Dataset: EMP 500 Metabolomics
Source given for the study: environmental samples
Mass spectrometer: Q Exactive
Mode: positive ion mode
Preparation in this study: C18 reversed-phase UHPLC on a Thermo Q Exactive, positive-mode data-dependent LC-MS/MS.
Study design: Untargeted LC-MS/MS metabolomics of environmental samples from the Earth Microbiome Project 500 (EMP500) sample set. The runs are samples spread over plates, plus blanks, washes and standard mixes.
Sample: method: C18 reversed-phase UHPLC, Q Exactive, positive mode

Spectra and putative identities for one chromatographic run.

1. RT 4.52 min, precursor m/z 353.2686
- [57.0704]=98 C4H9+
- [67.0546]=66 C5H7+
- [81.0701]=99 C6H9+
- [95.0856]=94 C7H11+
- [109.1012]=77 C8H13+
- [127.1118]=40 C8H15O+
- [135.1169]=39 C10H15+
- [169.1224]=100 C10H17O2+
- [279.2314]=38 C18H31O2+
- [353.2691]=83 precursor
-> Composition C21H37O4+; not identified further. Confidence 1.00.

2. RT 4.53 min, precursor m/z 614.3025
- [69.0702]=33 C5H9+
- [147.1169]=16 C11H15+
- [161.1327]=29 C12H17+
- [241.1949]=14 C18H25+
- [255.2106]=38 C19H27+
- [353.1785]=41
- [383.3309]=57
- [463.2878]=13 C23H43O9+
- [481.2982]=100 C23H45O10+
- [482.3015]=12
-> C27H52NO10S2+; most likely C27H48O10S2 as [M+NH4]+. No structure assigned. Class: Steroids and steroid derivatives. Confidence 0.90.

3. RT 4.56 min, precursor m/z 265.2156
- [67.0546]=73 C5H7+
- [81.0700]=95 C6H9+
- [93.0699]=18 C7H9+
- [95.0856]=100 C7H11+
- [109.1012]=75 C8H13+
- [121.1012]=20 C9H13+
- [123.1169]=33 C9H15+
- [135.1169]=19 C10H15+
- [215.1798]=19 C16H23+
- [265.2172]=20 precursor
-> Composition C17H29O2+; not identified further. Confidence 1.00.

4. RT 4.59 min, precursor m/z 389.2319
- [67.0546]=70 C5H7+
- [79.0544]=96 C6H7+
- [81.0700]=73 C6H9+
- [91.0542]=61 C7H7+
- [93.0699]=100 C7H9+
- [95.0856]=94 C7H11+
- [105.0700]=66 C8H9+
- [119.0856]=61 C9H11+
- [121.0648]=69 C8H9O+
- [389.2305]=86 precursor
-> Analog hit: Bufalin | CC12CCC(O)CC1CCC1C2CCC2(C)C(c3ccc(=O)oc3)CCC12O | [M+H]+ | delta +1.9793 | +O -CH2. So [M+H]+ of C23H32O5. The link is tentative.

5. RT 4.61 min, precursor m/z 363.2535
- [67.0546]=69 C5H7+
- [81.0700]=100 C6H9+
- [91.0542]=65 C7H7+
- [93.0699]=70 C7H9+
- [95.0855]=72 C7H11+
- [109.0648]=55 C7H9O+
- [117.0699]=63 C9H9+
- [119.0855]=69 C9H11+
- [131.0855]=69 C10H11+
- [133.1011]=65 C10H13+
-> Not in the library, but it fragments like 7-hydroxy-1,4a-dimethyl-9-oxo-7-propan-2-yl-2,3,4,4b,5,6,10,10a-octahydrophenanthrene-1-carboxylic acid (CC(C)C1(O)C=C2C(=O)CC3C(C)(C(=O)O)CCCC3(C)C2CC1) offset by +28.0313 = +C2H4. Ion C22H35O4+, neutral C22H34O4. Treat the relationship as a lead only.

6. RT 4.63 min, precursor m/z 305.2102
- [81.0700]=48 C6H9+
- [91.0542]=100 C7H7+
- [105.0699]=49 C8H9+
- [117.0699]=63 C9H9+
- [119.0855]=69 C9H11+
- [129.0699]=48 C10H9+
- [131.0856]=84 C10H11+
- [143.0856]=50 C11H11+
- [145.1013]=57 C11H13+
- [171.1169]=54 C13H15+
-> Composition C19H29O3+; not identified further. Confidence 1.00.

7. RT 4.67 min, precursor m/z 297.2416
- [67.0546]=43 C5H7+
- [69.0702]=41 C5H9+
- [81.0700]=81 C6H9+
- [83.0856]=45 C6H11+
- [93.0699]=31 C7H9+
- [95.0855]=100 C7H11+
- [107.0854]=31 C8H11+
- [109.1012]=63 C8H13+
- [279.2317]=83 C18H31O2+
- [297.2431]=43 precursor
-> Composition C18H33O3+; not identified further. Confidence 1.00.

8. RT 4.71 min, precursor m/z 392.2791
- [67.0546]=64 C5H7+
- [79.0544]=86 C6H7+
- [81.0700]=76 C6H9+
- [91.0542]=100 C7H7+
- [93.0699]=91 C7H9+
- [105.0699]=75 C8H9+
- [117.0698]=64 C9H9+
- [119.0855]=85 C9H11+
- [131.0856]=69 C10H11+
- [147.0805]=59 C10H11O+
-> C23H38NO4+; most likely C23H34O4 as [M+NH4]+. No structure assigned. Confidence 0.96.

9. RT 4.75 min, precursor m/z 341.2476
- [81.0700]=29 C6H9+
- [91.0543]=25 C7H7+
- [95.0856]=32 C7H11+
- [117.0698]=27 C9H9+
- [119.0854]=26 C9H11+
- [129.0698]=28 C10H9+
- [143.0855]=35 C11H11+
- [157.1012]=33 C12H13+
- [171.1168]=36 C13H15+
- [341.2480]=100 precursor
-> Composition C23H33O2+; not identified further. Confidence 1.00.

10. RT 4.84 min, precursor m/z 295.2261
- [57.0703]=35 C4H9+
- [81.0701]=20 C6H9+
- [95.0856]=29 C7H11+
- [109.1012]=19 C8H13+
- [119.0855]=23 C9H11+
- [133.1014]=21 C10H13+
- [219.1744]=27 C15H23O+
- [263.2003]=60 C17H27O2+
- [277.2155]=24 C18H29O2+
- [295.2262]=100 precursor
-> Composition C18H31O3+; not identified further. Confidence 1.00.

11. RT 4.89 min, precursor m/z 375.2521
- [69.0702]=52 C5H9+
- [81.0701]=64 C6H9+
- [105.0699]=40 C8H9+
- [111.0803]=48 C7H11O+
- [131.0856]=40 C10H11+
- [133.0651]=54 C9H9O+
- [217.1589]=70 C15H21O+
- [325.2161]=37 C22H29O2+
- [343.2272]=45 C22H31O3+
- [375.2525]=100 precursor
-> C23H35O4+; most likely C23H34O4 as [M+H]+. No structure assigned. Confidence 0.70.

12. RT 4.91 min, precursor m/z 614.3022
- [69.0702]=29 C5H9+
- [147.1168]=19 C11H15+
- [161.1326]=26 C12H17+
- [241.1953]=12 C18H25+
- [255.2105]=40 C19H27+
- [353.1783]=41
- [383.3310]=58
- [463.2889]=12
- [481.2983]=100 C23H45O10+
- [561.2567]=11 C27H45O8S2+
-> C27H52NO10S2+; most likely C27H48O10S2 as [M+NH4]+. No structure assigned. Confidence 0.90.

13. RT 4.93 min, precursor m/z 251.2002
- [55.0184]=44 C3H3O+
- [55.0547]=32 C4H7+
- [67.0546]=34 C5H7+
- [81.0700]=49 C6H9+
- [93.0699]=32 C7H9+
- [95.0856]=37 C7H11+
- [107.0855]=29 C8H11+
- [109.1013]=30 C8H13+
- [125.0962]=100 C8H13O+
- [251.2005]=37 precursor
-> Composition C16H27O2+; not identified further. Confidence 1.00.

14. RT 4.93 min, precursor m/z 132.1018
- [69.0702]=4 C5H9+
- [86.0965]=100 C5H12N+
- [87.0998]=3
- [88.0043]=34
- [89.0020]=18
- [97.0096]=21
- [98.0072]=10
- [115.9641]=6
- [117.9596]=3
- [132.1019]=6 precursor
-> C6H14NO2+; most likely C6H13NO2 as [M+H]+. No structure assigned. Class: Carboxylic acids and derivatives. Confidence 1.00.
Candidates for C6H13NO2 [M+H]+, with the chance of each: 0.13 Leucine, CC(C)CC(N)C(=O)O; 0.06 Isoleucine, CCC(C)C(N)C(=O)O; 0.04 Norleucine, CCCCC(N)C(=O)O; 0.77 other

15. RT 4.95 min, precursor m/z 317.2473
- [81.0700]=46 C6H9+
- [91.0542]=67 C7H7+
- [95.0855]=41 C7H11+
- [105.0699]=47 C8H9+
- [119.0855]=51 C9H11+
- [131.0856]=38 C10H11+
- [133.1012]=45 C10H13+
- [161.1325]=36 C12H17+
- [285.2208]=35 C20H29O+
- [317.2463]=100 precursor
-> Composition C21H33O2+; not identified further. Confidence 1.00.

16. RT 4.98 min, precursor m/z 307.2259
- [67.0546]=25 C5H7+
- [79.0543]=27 C6H7+
- [81.0701]=30 C6H9+
- [93.0699]=32 C7H9+
- [105.0700]=26 C8H9+
- [107.0855]=35 C8H11+
- [147.1168]=27 C11H15+
- [149.0962]=25 C10H13O+
- [275.2000]=100 C18H27O2+
- [307.2274]=39 precursor
-> Composition C19H31O3+; not identified further. Confidence 1.00.
Candidates for C19H30O3 [M+H]+, with the chance of each: 0.10 CCC=CCC1C(=O)C=CC1CCCCCCCC(=O)OC; 0.90 other

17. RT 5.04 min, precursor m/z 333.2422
- [81.0701]=39 C6H9+
- [91.0542]=100 C7H7+
- [93.0700]=36 C7H9+
- [95.0856]=47 C7H11+
- [97.0647]=39 C6H9O+
- [101.0597]=74 C5H9O2+
- [131.0857]=47 C10H11+
- [145.1012]=36 C11H13+
- [301.2149]=98 C20H29O2+
- [333.2433]=45 precursor
-> Composition C21H33O3+; not identified further. Confidence 1.00.

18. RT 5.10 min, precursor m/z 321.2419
- [67.0546]=7 C5H7+
- [69.0701]=6 C5H9+
- [81.0700]=15 C6H9+
- [95.0856]=11 C7H11+
- [107.0854]=6 C8H11+
- [109.1010]=7 C8H13+
- [117.0698]=5 C9H9+
- [121.1011]=6 C9H13+
- [151.1119]=14 C10H15O+
- [321.2421]=100 precursor
-> Composition C20H33O3+; not identified further. Confidence 1.00.

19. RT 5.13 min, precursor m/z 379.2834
- [57.0704]=48 C4H9+
- [85.0648]=37 C5H9O+
- [107.0856]=24 C8H11+
- [135.0805]=24 C9H11O+
- [137.0598]=38 C8H9O2+
- [177.1274]=29 C12H17O+
- [347.2582]=94 C22H35O3+
- [351.2896]=34 C22H39O3+
- [361.2738]=80 C23H37O3+
- [379.2840]=100 precursor
-> Composition C23H39O4+; not identified further. Confidence 0.99.

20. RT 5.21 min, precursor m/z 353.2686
- [71.0860]=12 C5H11+
- [80.9479]=28
- [81.0700]=20 C6H9+
- [90.9768]=17
- [93.0697]=12 C7H9+
- [95.0855]=26 C7H11+
- [121.1013]=15 C9H13+
- [261.2208]=14 C18H29O+
- [277.2148]=27 C18H29O2+
- [321.2420]=100 C20H33O3+
-> Composition C21H37O4+; not identified further. Confidence 1.00.

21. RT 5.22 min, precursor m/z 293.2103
- [67.0547]=11 C5H7+
- [69.0338]=8 C4H5O+
- [80.9479]=8
- [81.0700]=35 C6H9+
- [95.0855]=16 C7H11+
- [109.0648]=38 C7H9O+
- [163.1113]=19 C11H15O+
- [165.1277]=31 C11H17O+
- [261.1843]=28 C17H25O2+
- [293.2110]=100 precursor
-> Composition C18H29O3+; not identified further. Confidence 0.99.

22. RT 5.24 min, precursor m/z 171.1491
- [55.0547]=4 C4H7+
- [70.0656]=3 C4H8N+
- [72.0446]=52 C3H6NO+
- [83.0856]=20 C6H11+
- [89.0710]=78 C3H9N2O+
- [100.1121]=26 C6H14N+
- [111.0915]=4 C6H11N2+
- [130.0611]=64
- [147.9447]=3
- [171.1492]=100 precursor
-> C9H19N2O+; most likely C9H18N2O as [M+H]+. No structure assigned. Confidence 0.92.

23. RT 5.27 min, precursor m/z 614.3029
- [69.0702]=32 C5H9+
- [147.1168]=21 C11H15+
- [161.1326]=28 C12H17+
- [213.1640]=13 C16H21+
- [255.2106]=45 C19H27+
- [353.1780]=40
- [383.3312]=58
- [463.2850]=14
- [481.2982]=100 C23H45O10+
- [482.3035]=15
-> C27H52NO10S2+; most likely C27H48O10S2 as [M+NH4]+. No structure assigned. Class: Steroids and steroid derivatives. Confidence 0.90.

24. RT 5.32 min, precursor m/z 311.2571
- [67.0545]=46 C5H7+
- [69.0702]=14 C5H9+
- [81.0700]=80 C6H9+
- [95.0855]=100 C7H11+
- [109.1012]=65 C8H13+
- [121.1012]=16 C9H13+
- [123.1168]=23 C9H15+
- [135.1168]=14 C10H15+
- [169.1221]=15 C10H17O2+
- [279.2313]=67 C18H31O2+
-> Composition C19H35O3+; not identified further. Class: Fatty Acyls. Confidence 1.00.

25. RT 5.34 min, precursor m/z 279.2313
- [57.0704]=40 C4H9+
- [67.0546]=75 C5H7+
- [69.0701]=24 C5H9+
- [80.9479]=25
- [81.0701]=86 C6H9+
- [93.0698]=23 C7H9+
- [95.0855]=100 C7H11+
- [109.1013]=72 C8H13+
- [149.0235]=47
- [279.2315]=70 precursor
-> Composition C18H31O2+; not identified further. Class: Fatty Acyls. Confidence 1.00.

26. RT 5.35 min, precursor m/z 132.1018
- [69.0702]=4 C5H9+
- [86.0965]=100 C5H12N+
- [87.0997]=3
- [88.0042]=29
- [89.0019]=16
- [97.0095]=18
- [98.0072]=10
- [115.9640]=6
- [117.9595]=3
- [132.1019]=6 precursor
-> C6H14NO2+; most likely C6H13NO2 as [M+H]+. No structure assigned. Class: Carboxylic acids and derivatives. Confidence 1.00.
Candidates for C6H13NO2 [M+H]+, with the chance of each: 0.13 Leucine, CC(C)CC(N)C(=O)O; 0.06 Isoleucine, CCC(C)C(N)C(=O)O; 0.04 Norleucine, CCCCC(N)C(=O)O; 0.77 other

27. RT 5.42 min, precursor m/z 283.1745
- [57.0702]=7
- [73.0287]=25
- [83.0857]=5
- [87.0443]=15 C4H7O2+
- [89.0597]=100 C4H9O2+
- [133.0860]=46 C6H13O3+
- [177.1121]=8 C8H17O4+
- [184.8891]=8
- [239.1486]=20 C10H23O6+
- [242.2841]=8
-> Level 3: C12H26O7 | [M+H]+ | Hexaethylene glycol or isomer | OCCOCCOCCOCCOCCOCCO

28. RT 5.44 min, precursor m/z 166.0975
- [83.0605]=9 C4H7N2+
- [84.0445]=4 C4H6NO+
- [107.0604]=6 C6H7N2+
- [120.0807]=60
- [124.0869]=100 C6H10N3+
- [125.0709]=9 C6H9N2O+
- [125.0820]=11
- [148.0868]=11 C8H10N3+
- [149.0708]=4 C8H9N2O+
- [166.0974]=44 precursor
-> Composition C8H12N3O+; not identified further. Confidence 0.99.

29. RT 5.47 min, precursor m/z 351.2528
- [81.0701]=14 C6H9+
- [95.0856]=13 C7H11+
- [111.0441]=31 C6H7O2+
- [135.1168]=15 C10H15+
- [153.0911]=17 C9H13O2+
- [277.2157]=45 C18H29O2+
- [291.2310]=22 C19H31O2+
- [319.2265]=100 C20H31O3+
- [323.2575]=21 C20H35O3+
- [351.2524]=47 precursor
-> Composition C21H35O4+; not identified further. Confidence 1.00.

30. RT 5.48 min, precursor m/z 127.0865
- [59.0608]=83 C2H7N2+
- [68.0499]=19 C4H6N+
- [69.0338]=26 C4H5O+
- [81.0336]=18 C5H5O+
- [82.0653]=68 C5H8N+
- [85.0397]=44 C3H5N2O+
- [85.0761]=51 C4H9N2+
- [100.0756]=34 C5H10NO+
- [109.0285]=46
- [127.0865]=100 precursor
-> Composition C6H11N2O+; not identified further. Confidence 1.00.

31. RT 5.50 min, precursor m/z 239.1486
- [73.0287]=23 C3H5O2+
- [80.9480]=8
- [87.0441]=8 C4H7O2+
- [89.0597]=100 C4H9O2+
- [90.9765]=8
- [107.0696]=4 C4H11O3+
- [133.0860]=46 C6H13O3+
- [177.1117]=7 C8H17O4+
- [195.1230]=18 C8H19O5+
- [239.1503]=9 precursor
-> Composition C10H23O6+; not identified further. Possibly formed in the source. Confidence 1.00.

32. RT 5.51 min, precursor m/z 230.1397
- [86.0967]=3 C5H12N+
- [107.0604]=2 C6H7N2+
- [116.0708]=2
- [121.9729]=5
- [148.0870]=19 C8H10N3+
- [149.0711]=3
- [189.1138]=12 C10H13N4+
- [190.0972]=3
- [213.1148]=2
- [230.1405]=100 precursor
-> Composition C12H16N5+; not identified further. Confidence 0.94.

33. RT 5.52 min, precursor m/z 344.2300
- [80.9479]=16
- [82.9453]=12
- [89.0597]=100 C4H9O2+ (*CCOCCO)
- [90.9768]=4
- [95.0857]=4 C7H11+
- [133.0859]=73 C6H13O3+ (*CCOCCOCCO)
- [140.0688]=4
- [177.1123]=16 C8H17O4+ (*CCOCCOCCOCCO)
- [327.2011]=30 C14H31O8+
- [327.2866]=3
-> heptaethylene glycol, OCCOCCOCCOCCOCCOCCOCCO; C14H30O8, [M+NH4]+. No standard was run. Class: Organooxygen compounds. Confidence 0.93.
Candidates for C14H30O8 [M+NH4]+, with the chance of each: 0.93 heptaethylene glycol, OCCOCCOCCOCCOCCOCCOCCO; 0.07 other

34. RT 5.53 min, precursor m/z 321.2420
- [80.9479]=8
- [95.0855]=6 C7H11+
- [109.1009]=8 C8H13+
- [121.1012]=7 C9H13+
- [123.0804]=6 C8H11O+
- [137.0961]=73 C9H13O+
- [151.1117]=15 C10H15O+
- [184.8884]=8
- [289.2164]=3 C19H29O2+
- [321.2421]=100 precursor
-> Composition C20H33O3+; not identified further. Confidence 1.00.

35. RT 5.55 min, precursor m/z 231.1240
- [90.9767]=3
- [107.0600]=10 C6H7N2+
- [148.0868]=23 C8H10N3+
- [149.0712]=17 C8H9N2O+
- [150.0660]=4 C7H8N3O+
- [162.9974]=3
- [189.1134]=19 C10H13N4+
- [190.0975]=16 C10H12N3O+
- [213.1116]=3
- [231.1234]=100 precursor
-> Composition C12H15N4O+; not identified further. Confidence 0.99.

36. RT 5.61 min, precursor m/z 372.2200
- [73.0286]=55 C3H5O2+
- [80.9479]=15
- [81.0699]=3
- [89.0597]=100 C4H9O2+
- [90.9767]=4
- [95.0850]=3
- [133.0859]=55 C6H13O3+
- [177.1125]=16 C8H17O4+
- [239.1487]=4
- [327.2018]=18 C14H31O8+
-> C15H34NO9+; most likely C15H30O9 as [M+NH4]+. No structure assigned. Class: Carboxylic acids and derivatives. Confidence 0.98.
Candidates for C15H30O9 [M+NH4]+, with the chance of each: 0.22 O=COCCOCCOCCOCCOCCOCCOCCO (in silico); 0.05 O=C(O)CCOCCOCCOCCOCCOCCOCCO; 0.73 other

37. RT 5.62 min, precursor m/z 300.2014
- [80.9481]=3
- [82.9450]=3
- [89.0598]=100 C4H9O2+ (*CCOCCO)
- [104.9980]=2
- [133.0859]=65 C6H13O3+ (*CCOCCOCCO)
- [177.1129]=15
- [184.8890]=10
- [195.1235]=2
- [283.1750]=41 C12H27O7+
-> Hexaethylene glycol, OCCOCCOCCOCCOCCOCCO; C12H26O7, [M+NH4]+. No standard was run. Class: Organooxygen compounds. Confidence 0.94.
Candidates for C12H26O7 [M+NH4]+, with the chance of each: 0.94 Hexaethylene glycol, OCCOCCOCCOCCOCCOCCO; 0.06 other

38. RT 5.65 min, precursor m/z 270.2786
- [57.0703]=14 C4H9+
- [71.0857]=9 C5H11+
- [73.0286]=1
- [80.9479]=2
- [82.9447]=2
- [85.1011]=5 C6H13+
- [89.0600]=1
- [135.0025]=1
- [148.0871]=1
- [270.2787]=100 precursor
-> Composition C17H36NO+; not identified further. Confidence 0.99.
